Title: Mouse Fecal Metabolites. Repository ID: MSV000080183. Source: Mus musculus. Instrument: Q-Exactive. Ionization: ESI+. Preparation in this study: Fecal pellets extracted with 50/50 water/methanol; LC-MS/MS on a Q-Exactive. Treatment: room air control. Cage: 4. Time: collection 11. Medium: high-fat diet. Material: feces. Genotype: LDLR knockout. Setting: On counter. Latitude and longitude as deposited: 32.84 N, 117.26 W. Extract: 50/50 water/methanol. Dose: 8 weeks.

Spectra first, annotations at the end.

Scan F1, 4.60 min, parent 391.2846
374.2762; 147
373.2735; 485 [C24H37O3+ (loss of H2O)]
356.2982; 119
356.2657; 265
355.2630; 958 [C24H35O2+ (loss of 2 H2O)]
338.2547; 109
337.2520; 374 [C24H33O+ (loss of 3 H2O)]
328.2711; 152
327.2678; 482 [C23H35O+ (loss of CH2O2 + H2O)]
319.2416; 147 [C24H31+ (loss of H8O4)]
310.2602; 125
309.2568; 434 [C23H33+ (loss of CH6O4)]
215.1795; 325 [C16H23+]
213.1639; 169 [C16H21+]
201.1641; 193 [C15H21+]
199.1485; 193 [C15H19+]
187.1483; 110 [C14H19+]
175.1483; 115 [C13H19+]
167.0339; 107 [C8H7O4+]
161.1325; 339 [C12H17+]
159.1168; 263 [C12H15+]
149.1326; 161 [C11H17+]
149.0234; 999 [C8H5O3+]
147.1169; 329 [C11H15+]
145.1014; 197 [C11H13+]
135.1171; 170 [C10H15+]
133.1014; 194 [C10H13+]
121.1013; 185 [C9H13+]
119.0857; 154 [C9H11+]
109.1013; 154 [C8H13+]
107.0855; 210 [C8H11+]
105.0699; 156 [C8H9+]
95.0855; 194 [C7H11+]
93.0699; 107 [C7H9+]
81.0700; 163 [C6H9+]
71.0858; 138 [C5H11+]
Scan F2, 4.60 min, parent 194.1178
194.1179; 999 [C11H16NO2+ (precursor)]
136.0495; 50
135.1185; 29
135.0442; 507 [C8H7O2+ (loss of C3H9N)]
131.9752; 27
113.9650; 56
109.9593; 26
58.0656; 167 [C3H8N+]
Scan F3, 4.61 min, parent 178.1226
178.1227; 999 [C11H16NO+ (precursor)]
155.9765; 36
121.0659; 23 [C8H9O+ (loss of C3H7N)]
120.0541; 41
119.0493; 540 [C8H7O+ (loss of C3H9N)]
91.0541; 149 [C7H7+ (loss of C4H9NO)]
88.0217; 76
58.0656; 193 [C3H8N+]
Scan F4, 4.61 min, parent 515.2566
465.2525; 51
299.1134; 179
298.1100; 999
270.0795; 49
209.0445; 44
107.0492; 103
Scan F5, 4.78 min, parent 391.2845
374.2768; 77
373.2733; 242 [C24H37O3+ (loss of H2O)]
356.2661; 180
355.2627; 531 [C24H35O2+ (loss of 2 H2O)]
338.2549; 68
337.2517; 213 [C24H33O+ (loss of 3 H2O)]
319.2412; 81 [C24H31+ (loss of H8O4)]
310.2598; 303
309.2566; 999 [C23H33+ (loss of CH6O4)]
245.1531; 78 [C16H21O2+]
227.1789; 84 [C17H23+]
227.1435; 54
215.1792; 180 [C16H23+]
213.1637; 130 [C16H21+]
201.1639; 140 [C15H21+]
199.1481; 160 [C15H19+]
187.1482; 57 [C14H19+]
185.1324; 58 [C14H17+]
163.1479; 76 [C12H19+]
161.1323; 112 [C12H17+]
159.1166; 125 [C12H15+]
149.1324; 316 [C11H17+]
147.1168; 153 [C11H15+]
146.1045; 113
145.1012; 839 [C11H13+]
135.1168; 84 [C10H15+]
133.1012; 105 [C10H13+]
131.0856; 60 [C10H11+]
121.1011; 108 [C9H13+]
119.0855; 102 [C9H11+]
109.1011; 152 [C8H13+]
107.0854; 166 [C8H11+]
105.0698; 87 [C8H9+]
95.0854; 144 [C7H11+]
93.0698; 84 [C7H9+]
81.0699; 137 [C6H9+]
Scan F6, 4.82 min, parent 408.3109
392.2887; 60
392.2463; 54
391.2843; 223 [C24H39O4+ (loss of NH3)]
374.2772; 260
373.2739; 778 [C24H37O3+ (loss of H2O + NH3)]
356.2666; 237
355.2632; 796 [C24H35O2+ (loss of 2 H2O + NH3)]
338.2555; 82
337.2522; 250 [C24H33O+ (loss of H9NO3)]
319.2417; 79
310.2604; 282
309.2570; 999 [C23H33+ (loss of CH9NO4)]
255.1741; 43
245.1536; 61
227.1793; 56
215.1795; 115 [C16H23+]
213.1638; 75 [C16H21+]
201.1642; 78 [C15H21+]
199.1485; 72 [C15H19+]
161.1326; 53 [C12H17+]
159.1169; 50 [C12H15+]
149.1326; 142 [C11H17+]
147.1170; 59 [C11H15+]
146.1048; 46
145.1014; 357 [C11H13+]
133.1014; 43 [C10H13+]
121.1013; 45 [C9H13+]
109.1012; 60 [C8H13+]
107.0856; 59 [C8H11+]
95.0855; 47 [C7H11+]
81.0700; 55 [C6H9+]
Scan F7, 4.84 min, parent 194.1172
194.1179; 999 [C11H16NO2+ (precursor)]
136.0496; 56
135.1188; 44
135.0443; 562 [C8H7O2+ (loss of C3H9N)]
113.9641; 56
107.0503; 31 [C7H7O+ (loss of C4H9NO)]
93.0708; 39 [C7H9+]
81.0707; 43 [C6H9+]
58.0656; 172 [C3H8N+]
Scan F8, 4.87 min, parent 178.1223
178.1228; 999 [C11H16NO+ (precursor)]
155.9767; 34
120.0543; 49
119.0493; 499 [C8H7O+ (loss of C3H9N)]
91.0543; 125 [C7H7+ (loss of C4H9NO)]
88.0217; 91
58.0656; 192 [C3H8N+]
Scan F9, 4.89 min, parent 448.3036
413.3057; 144
395.2966; 64
390.2719; 50
389.2679; 155 [C24H37O4+ (loss of C2H5NO)]
372.2615; 295
371.2581; 999 [C24H35O3+ (loss of C2H7NO2)]
354.2506; 53
353.2475; 201 [C24H33O2+ (loss of C2H9NO3)]
335.2369; 79 [C24H31O+]
326.2551; 212
325.2520; 656 [C23H33O+]
307.2419; 79 [C23H31+]
231.1743; 48 [C16H23O+]
213.1641; 83 [C16H21+]
211.1482; 48 [C16H19+]
199.1491; 62 [C15H19+]
165.1275; 59 [C11H17O+]
161.1323; 58 [C12H17+]
159.1173; 52 [C12H15+]
148.1203; 42
147.1169; 317 [C11H15+]
145.1014; 128 [C11H13+]
133.1015; 44 [C10H13+]
133.0650; 173 [C9H9O+]
121.1028; 42
119.0857; 61 [C9H11+]
109.1026; 49
107.0856; 49 [C8H11+]
105.0699; 49 [C8H9+]
97.1013; 42 [C7H13+]
95.0854; 47 [C7H11+]
81.0708; 51 [C6H9+]
60.0448; 52
59.0608; 85
Scan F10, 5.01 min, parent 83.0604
83.0605; 999 [C4H7N2+ (precursor)]
74.0972; 76
71.0301; 91
60.9585; 70
56.9655; 41
56.0500; 831 [C3H6N+ (loss of HCN)]
55.0547; 154
Scan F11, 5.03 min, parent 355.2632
355.2624; 252 [C24H35O2+ (precursor)]
339.2675; 270
321.2566; 234
275.1995; 270 [C18H27O2+ (loss of C6H8)]
261.1840; 296 [C17H25O2+ (loss of C7H10)]
247.1685; 480 [C16H23O2+]
243.2101; 263 [C18H27+]
229.1943; 270 [C17H25+]
221.1532; 468 [C14H21O2+]
215.1791; 816 [C16H23+]
211.1479; 227 [C16H19+]
203.1792; 209 [C15H23+]
201.1637; 318 [C15H21+]
195.1379; 383 [C12H19O2+]
189.1636; 328 [C14H21+]
187.1480; 242 [C14H19+]
181.1221; 228 [C11H17O2+]
175.1479; 516 [C13H19+]
163.1478; 400 [C12H19+]
161.1322; 682 [C12H17+]
159.1165; 285 [C12H15+]
149.1323; 704 [C11H17+]
147.1167; 667 [C11H15+]
145.1010; 219 [C11H13+]
135.1167; 934 [C10H15+]
133.1011; 577 [C10H13+]
121.1011; 717 [C9H13+]
119.0854; 466 [C9H11+]
109.1011; 802 [C8H13+]
107.0854; 750 [C8H11+]
105.0697; 352 [C8H9+]
95.0853; 996 [C7H11+]
93.0697; 443 [C7H9+]
83.0854; 288 [C6H11+]
81.0698; 999 [C6H9+]
67.0544; 260 [C5H7+]
Scan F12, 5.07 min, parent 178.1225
178.1228; 999 [C11H16NO+ (precursor)]
155.9769; 37
133.1028; 23
120.0530; 58
119.0866; 23 [C9H11+ (loss of C2H5NO)]
119.0493; 495 [C8H7O+ (loss of C3H9N)]
91.0542; 154 [C7H7+ (loss of C4H9NO)]
88.0216; 86
58.0656; 228 [C3H8N+]

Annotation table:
F1 (391.2846): Composition C24H39O4+; not identified further.
F2 (194.1178): Composition C11H16NO2+; not identified further. Confidence 1.00.
Chance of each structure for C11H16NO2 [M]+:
  (4-carboxyphenyl)methyl-trimethylazanium, C[N+](C)(C)Cc1ccc(C(=O)O)cc1: 30%
  not listed: 70%
F3 (178.1226): Composition C11H16NO+; not identified further.
Chance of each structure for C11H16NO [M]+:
  (3-formylphenyl)methyl-trimethylazanium, C[N+](C)(C)Cc1cccc(C=O)c1: 28%
  (2-formylphenyl)methyl-trimethylazanium, C[N+](C)(C)Cc1ccccc1C=O: 27%
  trimethyl(phenacyl)azanium, C[N+](C)(C)CC(=O)c1ccccc1: 16%
  (4-formylphenyl)methyl-trimethylazanium, C[N+](C)(C)Cc1ccc(C=O)cc1: 4%
  not listed: 25%
F4 (515.2566): Unassigned.
F5 (391.2845): Level 2: 12-Ketolithocholic acid | C24H38O4 | [M+H]+ | CC(CCC(=O)O)C1CCC2C3CCC4CC(O)CCC4(C)C3CC(=O)C12C Possibly an in-source product of F6.
F6 (408.3109): Level 3: C24H38O4 | [M+NH4]+ | 12-Ketolithocholic acid or isomer | CC(CCC(=O)O)C1CCC2C3CCC4CC(O)CCC4(C)C3CC(=O)C12C
F7 (194.1172): Composition C11H16NO2+; not identified further.
Chance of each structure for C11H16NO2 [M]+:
  (4-carboxyphenyl)methyl-trimethylazanium, C[N+](C)(C)Cc1ccc(C(=O)O)cc1: 30%
  not listed: 70%
F8 (178.1223): Composition C11H16NO+; not identified further.
Chance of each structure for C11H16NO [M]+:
  (3-formylphenyl)methyl-trimethylazanium, C[N+](C)(C)Cc1cccc(C=O)c1: 28%
  (2-formylphenyl)methyl-trimethylazanium, C[N+](C)(C)Cc1ccccc1C=O: 27%
  trimethyl(phenacyl)azanium, C[N+](C)(C)CC(=O)c1ccccc1: 16%
  (4-formylphenyl)methyl-trimethylazanium, C[N+](C)(C)Cc1ccc(C=O)cc1: 4%
  not listed: 25%
F9 (448.3036): Composition C26H42NO5+; not identified further. Confidence 0.98.
F10 (83.0604): Ion C4H7N2+, likely [M+H]+ of C4H6N2; structure open. Confidence 0.95.
Chance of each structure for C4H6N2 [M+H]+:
  Fomepizole, Cc1cn[nH]c1: 48%
  4-methylimidazole, Cc1cnc[nH]1: 6%
  not listed: 46%
F11 (355.2632): Composition C24H35O2+; not identified further.
F12 (178.1225): Composition C11H16NO+; not identified further. Confidence 1.00.
Chance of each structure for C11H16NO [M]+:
  (3-formylphenyl)methyl-trimethylazanium, C[N+](C)(C)Cc1cccc(C=O)c1: 28%
  (2-formylphenyl)methyl-trimethylazanium, C[N+](C)(C)Cc1ccccc1C=O: 27%
  trimethyl(phenacyl)azanium, C[N+](C)(C)CC(=O)c1ccccc1: 16%
  (4-formylphenyl)methyl-trimethylazanium, C[N+](C)(C)Cc1ccc(C=O)cc1: 4%
  not listed: 25%
